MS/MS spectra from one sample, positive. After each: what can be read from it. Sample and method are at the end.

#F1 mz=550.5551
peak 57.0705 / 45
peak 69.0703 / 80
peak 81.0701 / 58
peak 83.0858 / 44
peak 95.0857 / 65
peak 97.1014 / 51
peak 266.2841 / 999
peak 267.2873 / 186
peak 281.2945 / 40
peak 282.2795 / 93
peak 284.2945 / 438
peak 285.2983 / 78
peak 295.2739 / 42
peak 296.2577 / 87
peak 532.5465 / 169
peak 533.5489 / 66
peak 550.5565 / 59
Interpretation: Composition C36H72NO2+; not identified further. Estimated probability 1.00. Eluted at 358 s.
Peaks: m/z 57.0705 C4H9+ | m/z 69.0703 C5H9+ | m/z 81.0701 C6H9+ | m/z 83.0858 C6H11+ | m/z 95.0857 C7H11+ | m/z 97.1014 C7H13+ | m/z 266.2841 C18H36N+ | m/z 282.2795 C18H36NO+ | m/z 284.2945 C18H38NO+ | m/z 296.2577 C18H34NO2+ | m/z 532.5465 C36H70NO+ | m/z 550.5565 precursor

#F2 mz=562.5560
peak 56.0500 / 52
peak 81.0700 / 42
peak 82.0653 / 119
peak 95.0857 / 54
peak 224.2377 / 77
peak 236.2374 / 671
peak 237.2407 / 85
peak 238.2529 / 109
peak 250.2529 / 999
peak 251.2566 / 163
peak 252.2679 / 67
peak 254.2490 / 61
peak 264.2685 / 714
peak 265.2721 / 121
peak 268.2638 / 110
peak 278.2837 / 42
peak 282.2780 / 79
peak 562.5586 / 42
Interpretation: Cer 37:1;O2, C37H73NO3, [M+H-H2O]+; ceramide by its class-specific fragments. Eluted at 375 s.
Peaks: m/z 56.0500 C3H6N+ | m/z 81.0700 C6H9+ | m/z 82.0653 C5H8N+ | m/z 95.0857 C7H11+ | m/z 224.2377 C15H30N+ | m/z 236.2374 C16H30N+ | m/z 238.2529 C16H32N+ | m/z 250.2529 C17H32N+ | m/z 252.2679 C17H34N+ | m/z 254.2490 C16H32NO+ | m/z 264.2685 C18H34N+ | m/z 268.2638 C17H34NO+ | m/z 278.2837 C19H36N+ | m/z 282.2780 C18H36NO+ | m/z 562.5586 precursor

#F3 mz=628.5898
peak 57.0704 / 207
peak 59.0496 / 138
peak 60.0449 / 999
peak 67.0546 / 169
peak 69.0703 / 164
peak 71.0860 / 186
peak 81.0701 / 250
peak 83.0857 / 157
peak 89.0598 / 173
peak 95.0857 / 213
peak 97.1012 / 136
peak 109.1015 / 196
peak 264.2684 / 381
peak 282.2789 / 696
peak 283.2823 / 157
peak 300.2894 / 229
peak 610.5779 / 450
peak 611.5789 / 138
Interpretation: Composition C38H78NO5+; not identified further. Likely class: Sphingolipids. Estimated probability 1.00. Eluted at 325 s.
Peaks: m/z 57.0704 C4H9+ | m/z 59.0496 C3H7O+ | m/z 60.0449 C2H6NO+ | m/z 67.0546 C5H7+ | m/z 69.0703 C5H9+ | m/z 71.0860 C5H11+ | m/z 81.0701 C6H9+ | m/z 83.0857 C6H11+ | m/z 95.0857 C7H11+ | m/z 97.1012 C7H13+ | m/z 109.1015 C8H13+ | m/z 264.2684 C18H34N+ | m/z 282.2789 C18H36NO+ | m/z 300.2894 C18H38NO2+ | m/z 610.5779 C38H76NO4+

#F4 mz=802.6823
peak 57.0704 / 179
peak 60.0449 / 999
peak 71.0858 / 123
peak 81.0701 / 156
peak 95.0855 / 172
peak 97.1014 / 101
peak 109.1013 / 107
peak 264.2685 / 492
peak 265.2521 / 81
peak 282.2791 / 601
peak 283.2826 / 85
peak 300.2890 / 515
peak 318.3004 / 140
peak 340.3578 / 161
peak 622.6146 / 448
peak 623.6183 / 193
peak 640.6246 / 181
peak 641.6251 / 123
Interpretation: Ion C46H92NO9+, likely [M+H]+ of C46H91NO9; structure open. Estimated probability 0.96. Eluted at 337 s.
Peaks: m/z 57.0704 C4H9+ | m/z 60.0449 C2H6NO+ | m/z 71.0858 C5H11+ | m/z 81.0701 C6H9+ | m/z 95.0855 C7H11+ | m/z 97.1014 C7H13+ | m/z 109.1013 C8H13+ | m/z 264.2685 C18H34N+ | m/z 265.2521 C18H33O+ | m/z 282.2791 C18H36NO+ | m/z 300.2890 C18H38NO2+ | m/z 318.3004 C18H40NO3+ | m/z 340.3578 C22H46NO+ | m/z 622.6146 C40H80NO3+ | m/z 640.6246 C40H82NO4+ | m/z 641.6251 C44H81O2+

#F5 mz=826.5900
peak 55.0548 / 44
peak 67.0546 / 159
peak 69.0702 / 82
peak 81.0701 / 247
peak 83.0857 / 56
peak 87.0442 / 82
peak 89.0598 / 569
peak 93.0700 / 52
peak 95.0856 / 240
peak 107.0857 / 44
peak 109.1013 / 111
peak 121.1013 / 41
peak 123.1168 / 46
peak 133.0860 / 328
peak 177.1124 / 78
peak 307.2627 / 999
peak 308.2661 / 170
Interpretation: Composition C40H85NNaO14+; not identified further. Another ion of the same compound would help confirm this. Estimated probability 0.90. Eluted at 299 s.
Peaks: m/z 55.0548 C4H7+ | m/z 67.0546 C5H7+ | m/z 69.0702 C5H9+ | m/z 81.0701 C6H9+ | m/z 83.0857 C6H11+ | m/z 87.0442 C4H7O2+ | m/z 89.0598 C4H9O2+ | m/z 93.0700 C7H9+ | m/z 95.0856 C7H11+ | m/z 107.0857 C8H11+ | m/z 109.1013 C8H13+ | m/z 123.1168 C9H15+ | m/z 133.0860 C6H13O3+ | m/z 177.1124 C8H17O4+

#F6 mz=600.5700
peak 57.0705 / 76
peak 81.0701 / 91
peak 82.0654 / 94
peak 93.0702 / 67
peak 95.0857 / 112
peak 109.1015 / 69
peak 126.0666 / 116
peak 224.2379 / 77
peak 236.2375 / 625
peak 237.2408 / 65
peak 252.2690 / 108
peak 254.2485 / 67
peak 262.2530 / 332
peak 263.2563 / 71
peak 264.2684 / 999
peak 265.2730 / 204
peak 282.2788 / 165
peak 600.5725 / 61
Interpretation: Level 3: Cer 40:3;O2 | C40H75NO3 | [M+H-H2O]+. Eluted at 341 s.
Peaks: m/z 57.0705 C4H9+ | m/z 81.0701 C6H9+ | m/z 82.0654 C5H8N+ | m/z 93.0702 C7H9+ | m/z 95.0857 C7H11+ | m/z 109.1015 C8H13+ | m/z 224.2379 C15H30N+ | m/z 236.2375 C16H30N+ | m/z 252.2690 C17H34N+ | m/z 254.2485 C16H32NO+ | m/z 262.2530 C18H32N+ | m/z 264.2684 C18H34N+ | m/z 282.2788 C18H36NO+ | m/z 600.5725 precursor

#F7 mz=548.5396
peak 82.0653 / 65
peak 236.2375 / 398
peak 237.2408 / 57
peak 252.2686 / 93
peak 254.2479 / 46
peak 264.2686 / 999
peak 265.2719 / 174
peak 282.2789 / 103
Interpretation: Composition C36H70NO2+; not identified further. Likely class: Sphingolipids. Estimated probability 1.00. Eluted at 339 s.
Peaks: m/z 82.0653 C5H8N+ | m/z 236.2375 C16H30N+ | m/z 252.2686 C17H34N+ | m/z 254.2479 C16H32NO+ | m/z 264.2686 C18H34N+ | m/z 282.2789 C18H36NO+

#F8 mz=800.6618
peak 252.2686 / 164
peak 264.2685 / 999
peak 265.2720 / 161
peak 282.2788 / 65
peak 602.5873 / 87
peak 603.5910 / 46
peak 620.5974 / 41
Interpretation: [M+H]+ of HexCer 40:1;O3, C46H89NO9. Estimated probability 0.94. Eluted at 358 s.
Peaks: m/z 252.2686 C17H34N+ | m/z 264.2685 C18H34N+ | m/z 282.2788 C18H36NO+ | m/z 602.5873 C40H76NO2+ | m/z 620.5974 C40H78NO3+

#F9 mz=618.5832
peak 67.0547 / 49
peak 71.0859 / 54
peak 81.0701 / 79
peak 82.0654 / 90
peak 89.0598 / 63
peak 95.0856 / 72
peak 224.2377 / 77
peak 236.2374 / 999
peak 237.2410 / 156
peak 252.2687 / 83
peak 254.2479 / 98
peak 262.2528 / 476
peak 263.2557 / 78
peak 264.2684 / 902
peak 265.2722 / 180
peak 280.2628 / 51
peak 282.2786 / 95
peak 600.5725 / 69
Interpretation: Lipid: Cer 40:3;O2 (C40H75NO3, [M+H]+). Eluted at 337 s.
Peaks: m/z 67.0547 C5H7+ | m/z 71.0859 C5H11+ | m/z 81.0701 C6H9+ | m/z 82.0654 C5H8N+ | m/z 95.0856 C7H11+ | m/z 224.2377 C15H30N+ | m/z 236.2374 C16H30N+ | m/z 252.2687 C17H34N+ | m/z 254.2479 C16H32NO+ | m/z 262.2528 C18H32N+ | m/z 264.2684 C18H34N+ | m/z 280.2628 C18H34NO+ | m/z 282.2786 C18H36NO+ | m/z 600.5725 C40H74NO2+

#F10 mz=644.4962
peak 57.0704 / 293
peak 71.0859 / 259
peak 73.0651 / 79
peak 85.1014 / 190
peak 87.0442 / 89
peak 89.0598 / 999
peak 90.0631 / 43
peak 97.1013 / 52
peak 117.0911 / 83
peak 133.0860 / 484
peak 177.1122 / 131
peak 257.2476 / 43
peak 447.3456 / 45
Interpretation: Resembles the [M+NH4]+ spectrum of Polidocanol (CCCCCCCCCCCCOCCOCCOCCOCCOCCOCCOCCOCCOCCO, m/z 600.4681); the precursor differs by +C2H4O. Ion C32H70NO11+, neutral C32H66O11. Treat the relationship as a lead only. Eluted at 276 s.
Peaks: m/z 57.0704 C4H9+ | m/z 71.0859 C5H11+ | m/z 73.0651 C4H9O+ | m/z 85.1014 C6H13+ | m/z 87.0442 C4H7O2+ | m/z 89.0598 C4H9O2+ | m/z 97.1013 C7H13+ | m/z 117.0911 C6H13O2+ | m/z 133.0860 C6H13O3+ | m/z 177.1122 C8H17O4+ | m/z 257.2476 C16H33O2+

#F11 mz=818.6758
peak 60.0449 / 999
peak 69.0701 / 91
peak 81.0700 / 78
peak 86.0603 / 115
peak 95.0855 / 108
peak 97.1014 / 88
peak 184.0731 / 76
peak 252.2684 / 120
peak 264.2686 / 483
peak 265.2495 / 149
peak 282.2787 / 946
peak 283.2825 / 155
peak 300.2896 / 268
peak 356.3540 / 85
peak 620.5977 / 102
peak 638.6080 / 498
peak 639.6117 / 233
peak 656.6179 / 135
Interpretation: Ion C46H92NO10+, likely [M+H]+ of C46H91NO10; structure open. Likely class: Sphingolipids. Estimated probability 0.99. Eluted at 318 s.
Peaks: m/z 60.0449 C2H6NO+ | m/z 69.0701 C5H9+ | m/z 81.0700 C6H9+ | m/z 86.0603 C4H8NO+ | m/z 95.0855 C7H11+ | m/z 97.1014 C7H13+ | m/z 252.2684 C17H34N+ | m/z 264.2686 C18H34N+ | m/z 282.2787 C18H36NO+ | m/z 300.2896 C18H38NO2+ | m/z 356.3540 C22H46NO2+ | m/z 620.5977 C40H78NO3+ | m/z 638.6080 C40H80NO4+ | m/z 656.6179 C40H82NO5+

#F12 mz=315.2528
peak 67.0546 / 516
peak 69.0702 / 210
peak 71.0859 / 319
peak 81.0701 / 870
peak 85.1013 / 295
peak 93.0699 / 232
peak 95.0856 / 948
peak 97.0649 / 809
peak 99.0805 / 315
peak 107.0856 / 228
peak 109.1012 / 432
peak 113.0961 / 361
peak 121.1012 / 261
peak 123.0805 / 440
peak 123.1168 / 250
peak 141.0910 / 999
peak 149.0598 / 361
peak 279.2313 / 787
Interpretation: Ion C18H35O4+, likely [M+H]+ of C18H34O4; structure open. Estimated probability 0.84. Eluted at 220 s.
Peaks: m/z 67.0546 C5H7+ | m/z 69.0702 C5H9+ | m/z 71.0859 C5H11+ | m/z 81.0701 C6H9+ | m/z 85.1013 C6H13+ | m/z 93.0699 C7H9+ | m/z 95.0856 C7H11+ | m/z 97.0649 C6H9O+ | m/z 99.0805 C6H11O+ | m/z 107.0856 C8H11+ | m/z 109.1012 C8H13+ | m/z 113.0961 C7H13O+ | m/z 123.0805 C8H11O+ | m/z 123.1168 C9H15+ | m/z 141.0910 C8H13O2+ | m/z 279.2313 C18H31O2+

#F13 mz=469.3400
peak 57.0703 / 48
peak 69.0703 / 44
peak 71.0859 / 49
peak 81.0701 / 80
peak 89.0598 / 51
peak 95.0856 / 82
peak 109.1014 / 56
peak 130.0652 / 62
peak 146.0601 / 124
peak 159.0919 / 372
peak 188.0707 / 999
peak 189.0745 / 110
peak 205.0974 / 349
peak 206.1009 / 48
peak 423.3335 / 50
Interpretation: Ion C29H45N2O3+, likely [M+H]+ of C29H44N2O3; structure open. Likely class: Carboxylic acids and derivatives. Estimated probability 0.95. Eluted at 307 s.
Peaks: m/z 57.0703 C4H9+ | m/z 69.0703 C5H9+ | m/z 71.0859 C5H11+ | m/z 81.0701 C6H9+ | m/z 95.0856 C7H11+ | m/z 109.1014 C8H13+ | m/z 130.0652 C9H8N+ | m/z 146.0601 C9H8NO+ | m/z 159.0919 C10H11N2+ | m/z 188.0707 C11H10NO2+ | m/z 205.0974 C11H13N2O2+

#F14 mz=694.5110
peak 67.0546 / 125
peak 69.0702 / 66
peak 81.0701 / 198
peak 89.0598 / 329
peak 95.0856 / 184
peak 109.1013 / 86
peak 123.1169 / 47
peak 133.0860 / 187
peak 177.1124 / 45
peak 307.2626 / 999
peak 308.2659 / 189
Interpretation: Ion C36H72NO11+, likely [M+NH4]+ of C36H68O11; structure open. Likely class: Fatty Acyls. Estimated probability 0.92. Eluted at 302 s.
Chance of each structure for C36H68O11 [M+NH4]+: CCCCCC=CCC=CCCCCCCCC(=O)OCCOCCOCCOCCOCCOCCOCCOCCOCCO (in silico): 0.22 | none of these: 0.78
Peaks: m/z 67.0546 C5H7+ | m/z 69.0702 C5H9+ | m/z 81.0701 C6H9+ | m/z 89.0598 C4H9O2+ | m/z 95.0856 C7H11+ | m/z 109.1013 C8H13+ | m/z 123.1169 C9H15+ | m/z 133.0860 C6H13O3+ | m/z 177.1124 C8H17O4+ | m/z 307.2626 C20H35O2+

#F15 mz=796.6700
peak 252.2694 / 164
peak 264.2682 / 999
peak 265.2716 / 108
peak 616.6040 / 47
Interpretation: HexCer 18:1;O2/23:1, C47H89NO8, [M+H]+; hexosylceramide by its class-specific fragments. Eluted at 393 s.
Peaks: m/z 252.2694 C17H34N+ | m/z 264.2682 C18H34N+ | m/z 616.6040 C41H78NO2+

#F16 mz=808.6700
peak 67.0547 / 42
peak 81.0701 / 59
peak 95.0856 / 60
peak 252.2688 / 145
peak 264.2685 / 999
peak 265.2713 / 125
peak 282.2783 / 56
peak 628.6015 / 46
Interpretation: HexCer 18:1;O2/24:2, C48H89NO8, [M+H]+; hexosylceramide by its class-specific fragments. Double-bond positions are not determined. Eluted at 346 s.
Peaks: m/z 67.0547 C5H7+ | m/z 81.0701 C6H9+ | m/z 95.0856 C7H11+ | m/z 252.2688 C17H34N+ | m/z 264.2685 C18H34N+ | m/z 282.2783 C18H36NO+ | m/z 628.6015 C42H78NO2+

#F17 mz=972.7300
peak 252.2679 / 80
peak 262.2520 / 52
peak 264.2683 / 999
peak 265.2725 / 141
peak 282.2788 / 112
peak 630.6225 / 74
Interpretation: Ion C54H102NO13+, likely [M+H]+ of C54H101NO13; structure open. Likely class: Sphingolipids. Estimated probability 0.97. Eluted at 375 s.
Peaks: m/z 252.2679 C17H34N+ | m/z 262.2520 C18H32N+ | m/z 264.2683 C18H34N+ | m/z 282.2788 C18H36NO+ | m/z 630.6225 C42H80NO2+

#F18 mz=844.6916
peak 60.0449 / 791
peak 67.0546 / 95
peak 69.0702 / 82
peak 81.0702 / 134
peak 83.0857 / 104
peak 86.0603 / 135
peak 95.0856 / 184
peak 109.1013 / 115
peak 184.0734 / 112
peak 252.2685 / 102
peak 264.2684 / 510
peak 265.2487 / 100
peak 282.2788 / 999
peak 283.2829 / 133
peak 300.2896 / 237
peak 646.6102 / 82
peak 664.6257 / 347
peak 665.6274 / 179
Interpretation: Ion C48H94NO10+, likely [M+H]+ of C48H93NO10; structure open. Estimated probability 0.96. Eluted at 312 s.
Peaks: m/z 60.0449 C2H6NO+ | m/z 67.0546 C5H7+ | m/z 69.0702 C5H9+ | m/z 81.0702 C6H9+ | m/z 83.0857 C6H11+ | m/z 86.0603 C4H8NO+ | m/z 95.0856 C7H11+ | m/z 109.1013 C8H13+ | m/z 184.0734 C9H12O4+• | m/z 252.2685 C17H34N+ | m/z 264.2684 C18H34N+ | m/z 282.2788 C18H36NO+ | m/z 300.2896 C18H38NO2+ | m/z 646.6102 C42H80NO3+ | m/z 664.6257 C42H82NO4+ | m/z 665.6274 C46H81O2+

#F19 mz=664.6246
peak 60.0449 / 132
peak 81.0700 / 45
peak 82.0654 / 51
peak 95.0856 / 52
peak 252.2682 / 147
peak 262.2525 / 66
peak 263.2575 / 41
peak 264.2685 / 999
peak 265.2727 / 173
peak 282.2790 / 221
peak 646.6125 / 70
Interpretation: Ion C42H82NO4+, likely [M+H]+ of C42H81NO4; structure open. Estimated probability 0.99. Eluted at 372 s.
Peaks: m/z 60.0449 C2H6NO+ | m/z 81.0700 C6H9+ | m/z 82.0654 C5H8N+ | m/z 95.0856 C7H11+ | m/z 252.2682 C17H34N+ | m/z 262.2525 C18H32N+ | m/z 264.2685 C18H34N+ | m/z 282.2790 C18H36NO+ | m/z 646.6125 C42H80NO3+

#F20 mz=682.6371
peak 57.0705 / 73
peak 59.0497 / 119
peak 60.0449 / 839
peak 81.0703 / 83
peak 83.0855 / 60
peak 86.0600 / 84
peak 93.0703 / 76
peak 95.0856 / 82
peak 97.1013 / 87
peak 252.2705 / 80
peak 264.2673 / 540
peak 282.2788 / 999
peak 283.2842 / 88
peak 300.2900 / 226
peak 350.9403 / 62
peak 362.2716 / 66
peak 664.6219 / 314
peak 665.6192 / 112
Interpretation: Ion C42H84NO5+, likely [M+H]+ of C42H83NO5; structure open. Likely class: Sphingolipids. Estimated probability 0.95. Eluted at 410 s.
Peaks: m/z 57.0705 C4H9+ | m/z 59.0497 C3H7O+ | m/z 60.0449 C2H6NO+ | m/z 81.0703 C6H9+ | m/z 83.0855 C6H11+ | m/z 86.0600 C4H8NO+ | m/z 93.0703 C7H9+ | m/z 95.0856 C7H11+ | m/z 97.1013 C7H13+ | m/z 264.2673 C18H34N+ | m/z 282.2788 C18H36NO+ | m/z 300.2900 C18H38NO2+ | m/z 664.6219 C42H82NO4+

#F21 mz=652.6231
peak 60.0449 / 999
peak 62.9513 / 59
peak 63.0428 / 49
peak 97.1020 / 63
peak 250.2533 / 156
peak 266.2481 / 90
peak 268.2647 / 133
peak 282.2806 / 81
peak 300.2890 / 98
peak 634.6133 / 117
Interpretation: Ion C41H82NO4+, likely [M+H]+ of C41H81NO4; structure open. Likely class: Sphingolipids. Estimated probability 0.95. Eluted at 413 s.
Peaks: m/z 60.0449 C2H6NO+ | m/z 97.1020 C7H13+ | m/z 250.2533 C17H32N+ | m/z 266.2481 C17H32NO+ | m/z 268.2647 C17H34NO+ | m/z 282.2806 C18H36NO+ | m/z 300.2890 C18H38NO2+ | m/z 634.6133 C41H80NO3+

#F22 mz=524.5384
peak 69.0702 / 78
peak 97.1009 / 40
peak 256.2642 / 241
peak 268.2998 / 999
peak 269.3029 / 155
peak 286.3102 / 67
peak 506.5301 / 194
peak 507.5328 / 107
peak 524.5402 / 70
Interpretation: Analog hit: Cer 34:1;O2 | [M+H-H2O]+ | delta +4.0313 | +H4. That gives C34H70NO2+. Suggests four more hydrogens. Treat the relationship as a lead only. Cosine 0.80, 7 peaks. Eluted at 356 s.
Peaks: m/z 256.2642 C16H34NO+ | m/z 268.2998 C18H38N+ | m/z 286.3102 C18H40NO+ | m/z 506.5301 C34H68NO+ | m/z 524.5402 precursor

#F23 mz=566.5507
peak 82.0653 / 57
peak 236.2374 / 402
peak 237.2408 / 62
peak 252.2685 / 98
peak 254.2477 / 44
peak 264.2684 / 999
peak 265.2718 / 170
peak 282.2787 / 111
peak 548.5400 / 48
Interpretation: ceramide; Cer 36:1;O2; C36H71NO3; [M+H]+. Sum composition; the individual chains are not resolved. Eluted at 335 s.
Peaks: m/z 82.0653 C5H8N+ | m/z 236.2374 C16H30N+ | m/z 252.2685 C17H34N+ | m/z 254.2477 C16H32NO+ | m/z 264.2684 C18H34N+ | m/z 282.2787 C18H36NO+ | m/z 548.5400 C36H70NO2+

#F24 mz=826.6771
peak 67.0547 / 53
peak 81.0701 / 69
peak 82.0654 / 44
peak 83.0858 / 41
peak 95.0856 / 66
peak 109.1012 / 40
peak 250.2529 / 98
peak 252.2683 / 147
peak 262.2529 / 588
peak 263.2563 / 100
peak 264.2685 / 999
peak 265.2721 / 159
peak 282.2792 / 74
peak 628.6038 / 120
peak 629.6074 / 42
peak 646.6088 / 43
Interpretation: Ion C48H92NO9+, likely [M+H]+ of C48H91NO9; structure open. Likely class: Sphingolipids. Estimated probability 0.97. Eluted at 357 s.
Peaks: m/z 67.0547 C5H7+ | m/z 81.0701 C6H9+ | m/z 82.0654 C5H8N+ | m/z 83.0858 C6H11+ | m/z 95.0856 C7H11+ | m/z 109.1012 C8H13+ | m/z 250.2529 C17H32N+ | m/z 252.2683 C17H34N+ | m/z 262.2529 C18H32N+ | m/z 264.2685 C18H34N+ | m/z 282.2792 C18H36NO+ | m/z 628.6038 C42H78NO2+

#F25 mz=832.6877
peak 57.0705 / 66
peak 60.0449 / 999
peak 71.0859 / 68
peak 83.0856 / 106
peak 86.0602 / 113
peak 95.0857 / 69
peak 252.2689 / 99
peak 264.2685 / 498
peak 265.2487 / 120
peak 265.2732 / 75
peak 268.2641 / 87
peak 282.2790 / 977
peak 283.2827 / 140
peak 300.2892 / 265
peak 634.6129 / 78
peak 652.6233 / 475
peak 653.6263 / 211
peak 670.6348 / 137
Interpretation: Ion C47H94NO10+, likely [M+H]+ of C47H93NO10; structure open. Likely class: Sphingolipids. Estimated probability 0.98. Eluted at 364 s.
Peaks: m/z 57.0705 C4H9+ | m/z 60.0449 C2H6NO+ | m/z 71.0859 C5H11+ | m/z 83.0856 C6H11+ | m/z 86.0602 C4H8NO+ | m/z 95.0857 C7H11+ | m/z 252.2689 C17H34N+ | m/z 264.2685 C18H34N+ | m/z 268.2641 C17H34NO+ | m/z 282.2790 C18H36NO+ | m/z 300.2892 C18H38NO2+ | m/z 634.6129 C41H80NO3+ | m/z 652.6233 C41H82NO4+ | m/z 670.6348 C41H84NO5+

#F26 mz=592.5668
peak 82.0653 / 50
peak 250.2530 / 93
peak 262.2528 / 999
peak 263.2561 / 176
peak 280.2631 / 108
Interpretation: Ion C38H74NO3+, likely [M+H]+ of C38H73NO3; structure open. Likely class: Fatty Acyls. Estimated probability 0.98. Eluted at 342 s.
Peaks: m/z 82.0653 C5H8N+ | m/z 250.2530 C17H32N+ | m/z 262.2528 C18H32N+ | m/z 280.2631 C18H34NO+

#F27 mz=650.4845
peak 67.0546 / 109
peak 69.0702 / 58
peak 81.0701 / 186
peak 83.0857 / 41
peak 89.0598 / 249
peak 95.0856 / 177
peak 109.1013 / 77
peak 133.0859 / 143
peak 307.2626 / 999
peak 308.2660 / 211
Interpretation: Ion C34H68NO10+, likely [M+NH4]+ of C34H64O10; structure open. Likely class: Fatty Acyls. Estimated probability 0.92. Eluted at 303 s.
Chance of each structure for C34H64O10 [M+NH4]+: CCCCCC=CCC=CCCCCCCCC(=O)OCCOCCOCCOCCOCCOCCOCCOCCO (in silico): 0.19 | none of these: 0.81
Peaks: m/z 67.0546 C5H7+ | m/z 69.0702 C5H9+ | m/z 81.0701 C6H9+ | m/z 83.0857 C6H11+ | m/z 95.0856 C7H11+ | m/z 109.1013 C8H13+ | m/z 307.2626 C20H35O2+

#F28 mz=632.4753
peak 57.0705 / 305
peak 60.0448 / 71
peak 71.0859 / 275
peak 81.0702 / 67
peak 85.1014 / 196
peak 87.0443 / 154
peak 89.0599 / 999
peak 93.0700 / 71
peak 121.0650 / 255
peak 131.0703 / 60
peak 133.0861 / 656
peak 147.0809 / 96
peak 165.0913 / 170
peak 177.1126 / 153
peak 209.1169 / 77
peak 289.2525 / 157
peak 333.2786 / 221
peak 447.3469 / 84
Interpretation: Composition C34H66NO9+; not identified further. Estimated probability 0.98. Eluted at 299 s.
Peaks: m/z 57.0705 C4H9+ | m/z 71.0859 C5H11+ | m/z 81.0702 C6H9+ | m/z 85.1014 C6H13+ | m/z 87.0443 C4H7O2+ | m/z 93.0700 C7H9+ | m/z 121.0650 C8H9O+ | m/z 131.0703 C6H11O3+ | m/z 147.0809 C10H11O+ | m/z 165.0913 C10H13O2+ | m/z 209.1169 C12H17O3+ | m/z 289.2525 C20H33O+ | m/z 333.2786 C22H37O2+

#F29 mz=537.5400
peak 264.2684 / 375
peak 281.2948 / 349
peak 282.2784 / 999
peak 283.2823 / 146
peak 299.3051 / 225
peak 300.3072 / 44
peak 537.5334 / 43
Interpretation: No confident match or formula. Eluted at 366 s.

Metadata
Source: Homo sapiens
Instrument: Q Exactive
Method: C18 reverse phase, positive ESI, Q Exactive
Material: feces
Extract: ethanol-water (9:1)
Time: day 7
Accession: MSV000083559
